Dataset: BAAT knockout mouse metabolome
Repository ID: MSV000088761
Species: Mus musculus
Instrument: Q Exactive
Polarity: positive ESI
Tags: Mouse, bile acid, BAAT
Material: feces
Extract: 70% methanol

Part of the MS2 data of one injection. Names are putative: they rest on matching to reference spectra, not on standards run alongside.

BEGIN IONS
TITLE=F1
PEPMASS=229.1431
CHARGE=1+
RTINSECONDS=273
229.1426 100 C12H21O4+ (precursor)
165.1276 29 C11H17O+
157.1008 19 C12H13+
147.1165 88 C11H15+
123.1166 22 C9H15+
121.1009 22 C9H13+
119.0851 31 C9H11+
105.0699 34 C8H9+
81.0697 55 C6H9+
67.0542 36 C5H7+
END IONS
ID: C12H20O4, seen as [M+H]+: FA 12:2;O2. The places of the oxygens and of any double bond are not determined. Class: fatty acid.

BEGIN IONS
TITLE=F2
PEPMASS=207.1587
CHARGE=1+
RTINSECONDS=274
199.1281 2
147.0633 11
146.0600 2
131.1065 4 C7H15O2+
115.9637 2
81.0273 3
73.0647 100 C4H9O+
73.0282 2
59.0492 21 C3H7O+
57.0336 4 C3H5O+
END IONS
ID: Likely formula C10H22O4 ([M+H]+, ion C10H23O4+). Class: Organooxygen compounds. Confidence 0.97.
Possible structures for C10H22O4 [M+H]+ (probability): COCC(C)OCC(C)OCC(C)O: 41% | 2-[2-(2-methoxypropoxy)propoxy]propan-1-ol, COC(C)COC(C)COC(C)CO: 8% | 3-[3-(3-methoxypropoxy)propoxy]propan-1-ol, COCCCOCCCOCCCO: 5% | none of these: 46%

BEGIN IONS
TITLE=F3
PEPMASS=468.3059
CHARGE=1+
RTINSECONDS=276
468.3060 54 C24H42N3O6+ (precursor)
156.0766 49 C6H10N3O2+
110.0711 100 C5H8N3+
97.1010 2
95.0602 7 C5H7N2+
93.0446 4 C5H5N2+
83.0603 6 C4H7N2+
71.0854 2
55.0544 3
END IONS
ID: Ion formula C24H42N3O6+; adduct and structure open. Class: Carboxylic acids and derivatives. Confidence 1.00.

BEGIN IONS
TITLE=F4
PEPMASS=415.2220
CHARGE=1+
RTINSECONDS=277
415.2223 56 C23H31N2O5+ (precursor)
267.1694 32 C14H23N2O3+
250.1429 38 C14H20NO3+
237.1593 35 C13H21N2O2+
220.1329 54 C13H18NO2+
177.0543 9 C10H9O3+
149.0595 12 C9H9O2+
137.0594 63 C8H9O2+
107.0490 58 C7H7O+
72.0807 100 C4H10N+
END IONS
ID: Likely formula C23H30N2O5 ([M+H]+, ion C23H31N2O5+). Class: Phenols. Confidence 0.97.
Possible structures for C23H30N2O5 [M+H]+ (probability): COc1cc(CCC(=O)NCCCCNC(=O)CCc2ccc(O)cc2)ccc1O (in silico): 21% | none of these: 79%

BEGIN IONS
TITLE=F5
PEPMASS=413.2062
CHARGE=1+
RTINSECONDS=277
267.1694 8 C14H23N2O3+
237.1590 34 C13H21N2O2+
220.1324 10 C13H18NO2+
177.0543 100 C10H9O3+
149.0596 11 C9H9O2+
147.0441 11 C9H7O2+
145.0282 65 C9H5O2+
117.0334 18 C8H5O+
107.0490 9 C7H7O+
72.0807 14 C4H10N+
END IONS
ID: Likely formula C23H28N2O5 ([M+H]+, ion C23H29N2O5+). Class: Cinnamic acids and derivatives. Confidence 0.98.
Possible structures for C23H28N2O5 [M+H]+ (probability): COc1cc(C=CC(=O)NCCCCNC(=O)CCc2ccc(O)cc2)ccc1O (in silico): 16% | none of these: 84%

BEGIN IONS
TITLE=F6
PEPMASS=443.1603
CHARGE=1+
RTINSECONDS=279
359.1027 11 C11H24N2O7PS+
345.1837 100 C16H29N2O4S+
261.1264 30 C11H21N2O3S+
184.0967 9 C9H14NO3+
159.0585 19 C6H11N2OS+
142.0859 20 C7H12NO2+
132.0472 8 C5H10NOS+
85.0645 9 C5H9O+
72.0807 17 C4H10N+
57.0700 45 C4H9+
END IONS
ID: Likely formula C16H31N2O8PS ([M+H]+, ion C16H32N2O8PS+). Class: Carboxylic acids and derivatives. Confidence 0.91.
Possible structures for C16H31N2O8PS [M+H]+ (probability): CC(C)CC(=O)SCCNC(=O)CCNC(=O)C(O)C(C)(C)COP(=O)(O)O (in silico): 6% | CCC(C)C(=O)SCCNC(=O)CCNC(=O)C(O)C(C)(C)COP(=O)(O)O (in silico): 4% | CCCCC(=O)SCCNC(=O)CCNC(=O)C(O)C(C)(C)COP(=O)(O)O (in silico): 3% | none of these: 87%

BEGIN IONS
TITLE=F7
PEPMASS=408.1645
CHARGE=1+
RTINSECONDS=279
373.1263 26 C20H21O7+
355.1159 100 C20H19O6+
313.1061 67 C18H17O5+
309.2066 5
291.1943 8
285.1108 5 C17H17O4+
281.0816 24
271.0959 30 C16H15O4+
253.0851 9
115.0753 6 C6H11O2+
END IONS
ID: Likely formula C20H22O8 ([M+NH4]+, ion C20H26NO8+). Confidence 0.98.
Possible structures for C20H22O8 [M+NH4]+ (probability): COc1cc(CCC(=O)O)cc(-c2cc(CCC(=O)O)cc(OC)c2O)c1O: 19% | none of these: 81%

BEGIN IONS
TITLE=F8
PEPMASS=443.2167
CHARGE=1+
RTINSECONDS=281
443.2163 10 C24H31N2O6+ (precursor)
345.1831 9
267.1696 41 C14H23N2O3+
250.1432 11 C14H20NO3+
177.0542 100 C10H9O3+
149.0594 8 C9H9O2+
145.0281 67 C9H5O2+
137.0594 13
117.0332 22 C8H5O+
72.0806 13
END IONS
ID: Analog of Diferuloyl putrescine (COc1cc(C=CC(=O)NCCCCNC(=O)C=Cc2ccc(O)c(OC)c2)ccc1O); mass difference +2.0157, +H2. 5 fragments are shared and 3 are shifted. That gives C24H30N2O6 ([M+H]+). The scaffold is a hypothesis.

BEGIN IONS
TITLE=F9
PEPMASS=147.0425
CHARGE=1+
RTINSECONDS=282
147.0439 85 C9H7O2+ (precursor)
123.9644 17
119.0854 4
119.0490 100 C8H7O+
105.0698 9
91.0662 3
84.0805 5
74.9767 3
65.0385 5 C5H5+
64.9273 3
END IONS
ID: Ion formula C9H7O2+; adduct and structure open. Confidence 0.92.

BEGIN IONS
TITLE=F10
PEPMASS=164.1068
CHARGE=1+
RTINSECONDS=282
164.1068 100 C10H14NO+ (precursor)
147.1038 6 C10H13N+•
146.0961 23 C10H12N+
132.0806 19 C9H10N+
123.0802 8 C8H11O+
121.0884 15 C8H11N+•
120.0805 4 C8H10N+
107.0855 6 C8H11+
105.0697 8 C8H9+
58.0289 4 C2H4NO+
END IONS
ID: Ion formula C10H14NO+; adduct and structure open. Class: Benzene and substituted derivatives. Confidence 1.00.

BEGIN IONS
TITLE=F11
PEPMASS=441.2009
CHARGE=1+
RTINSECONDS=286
441.2003 4 C24H29N2O6+ (precursor)
291.1329 2
265.1538 29 C14H21N2O3+
248.1274 3 C14H18NO3+
177.0542 100 C10H9O3+
149.0594 8 C9H9O2+
145.0281 62 C9H5O2+
117.0332 23 C8H5O+
89.0383 6
72.0806 3
END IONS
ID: Formula C24H28N2O6, ion [M+H]+. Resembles Diferuloyl putrescine (COc1cc(C=CC(=O)NCCCCNC(=O)C=Cc2ccc(O)c(OC)c2)ccc1O) but not peak for peak; possibly an isomer. Compound class: Phenols.

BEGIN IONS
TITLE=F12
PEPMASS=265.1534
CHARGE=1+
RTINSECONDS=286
265.1541 21 C14H21N2O3+ (precursor)
248.1275 8 C14H18NO3+
247.1329 2
177.0544 100 C10H9O3+ feruloyl acylium
149.0593 6 C9H9O2+ from *C=Cc1ccc(O)c(OC)c1
145.0281 50 C9H5O2+
117.0333 13 C8H5O+
89.1073 6 C4H13N2+ from *NCCCCN
89.0386 3 C7H5+
72.0807 6 C4H10N+ from *CCCCN
END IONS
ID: C14H20N2O3, seen as [M+H]+. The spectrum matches Feruloylputrescine, COc1cc(C=CC(=O)NCCCCN)ccc1O (MSI level 2). Belongs to Cinnamic acids and derivatives. May be an in-source fragment of F11.

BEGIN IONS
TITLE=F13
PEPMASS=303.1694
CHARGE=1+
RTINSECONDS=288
303.1690 7 C17H23N2O3+ (precursor)
285.1227 7
257.1272 10 C15H17N2O2+
180.1016 100 C10H14NO2+
138.0912 10 C8H12NO+
124.0756 34 C7H10NO+
121.0883 8
120.0805 13 C8H10N+
96.0803 6 C6H10N+
91.0680 5
END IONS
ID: Ion formula probably C17H23N2O3+. Confidence 0.75.

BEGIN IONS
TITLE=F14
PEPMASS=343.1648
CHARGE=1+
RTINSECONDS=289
343.1645 100 C19H23N2O4+ (precursor)
283.1418 7
239.1534 9 C16H19N2+
225.1381 15 C15H17N2+
224.1305 7 C15H16N2+•
211.1225 18 C14H15N2+
210.1149 6 C14H14N2+•
196.0993 6 C13H12N2+•
164.0704 25 C9H10NO2+
136.0757 40 C8H10NO+
END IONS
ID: Ion formula probably C19H23N2O4+. Possibly formed in the source. Confidence 0.88.

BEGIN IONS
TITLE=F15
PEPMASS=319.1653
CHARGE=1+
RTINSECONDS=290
230.1173 11 C14H16NO2+
202.1223 18 C13H16NO+
194.0809 5 C10H12NO3+
166.0864 11 C9H12NO2+
148.0755 12 C9H10NO+
105.0699 10 C8H9+
95.0854 3
81.0696 6 C6H9+
79.0541 4
70.0651 100 C4H8N+
END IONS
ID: Likely formula C17H22N2O4 ([M+H]+, ion C17H23N2O4+). Class: Carboxylic acids and derivatives. Confidence 0.99.
Possible structures for C17H22N2O4 [M+H]+ (probability): CC(NC(=O)CCc1ccccc1)C(=O)N1CCCC1C(=O)O: 30% | CC(NC(=O)C1CCCN1C(=O)CCc1ccccc1)C(=O)O (in silico): 16% | none of these: 54%

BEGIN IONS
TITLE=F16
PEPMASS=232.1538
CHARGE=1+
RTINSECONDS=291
232.1526 3 C11H22NO4+ (precursor)
218.0446 12
204.1025 2
170.1172 34 C9H16NO2+
107.0701 100 C4H11O3+
89.0595 49 C4H9O2+
88.0392 51 C3H6NO2+
83.0854 12 C6H11+
55.0544 6 C4H7+
END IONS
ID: Ion formula C11H22NO4+; adduct and structure open. Confidence 1.00.

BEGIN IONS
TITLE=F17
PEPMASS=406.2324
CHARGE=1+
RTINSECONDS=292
241.1540 38 C12H21N2O3+
213.1594 100 C11H21N2O2+
197.1275 15 C10H17N2O2+
169.1335 33 C9H17N2O+
126.1276 11 C8H16N+
112.1118 33 C7H14N+
100.0756 23 C5H10NO+
86.0963 65 C5H12N+
84.0805 11 C5H10N+
82.0651 10 C5H8N+
END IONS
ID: Likely formula C21H31N3O5 ([M+H]+, ion C21H32N3O5+). Confidence 0.97.

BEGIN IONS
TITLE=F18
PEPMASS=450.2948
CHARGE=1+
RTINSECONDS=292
450.2953 100 C24H40N3O5+ (precursor)
404.2901 10 C23H38N3O3+
156.0766 19 C6H10N3O2+
110.0711 99 C5H8N3+
95.0851 7 C7H11+
95.0601 12 C5H7N2+
93.0445 9 C5H5N2+
83.0600 8 C4H7N2+
67.0544 10 C5H7+
55.0545 8 C4H7+
END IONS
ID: Likely formula C24H39N3O5 ([M+H]+, ion C24H40N3O5+). Class: Carboxylic acids and derivatives. Confidence 0.78.

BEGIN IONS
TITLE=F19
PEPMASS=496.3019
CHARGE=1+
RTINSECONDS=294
496.3016 3 C23H47NO8P+ (precursor)
478.2945 6
184.0730 100 C5H15NO4P+
124.9997 19 C2H6O4P+
112.1120 2
104.1068 25 C5H14NO+
98.9840 3
86.0962 36 C5H12N+
60.0808 6 C3H10N+
END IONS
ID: Lipid PC 15:0 (C23H46NO8P, [M+H]+); chains and positions are not fixed. Confidence 0.95.

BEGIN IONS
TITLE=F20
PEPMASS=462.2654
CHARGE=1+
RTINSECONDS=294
462.2658 100 C26H40NO4S+ (precursor)
337.2517 58 C24H33O+
319.2404 25 C24H31+
209.1322 20 C16H17+
159.1171 19 C12H15+
157.1005 16 C12H13+
126.0219 92 C2H8NO3S+
105.0697 19 C8H9+
95.0854 17 C7H11+
93.0700 17 C7H9+
END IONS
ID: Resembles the [M+H-2H2O]+ spectrum of Taurocholic acid (CC(CCC(=O)NCCS(=O)(=O)O)C1CCC2C3C(O)CC4CC(O)CCC4(C)C3CC(O)C12C, m/z 480.2778); the precursor differs by -H2O. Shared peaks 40, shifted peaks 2. Ion formula C26H40NO4S+. The link is tentative.
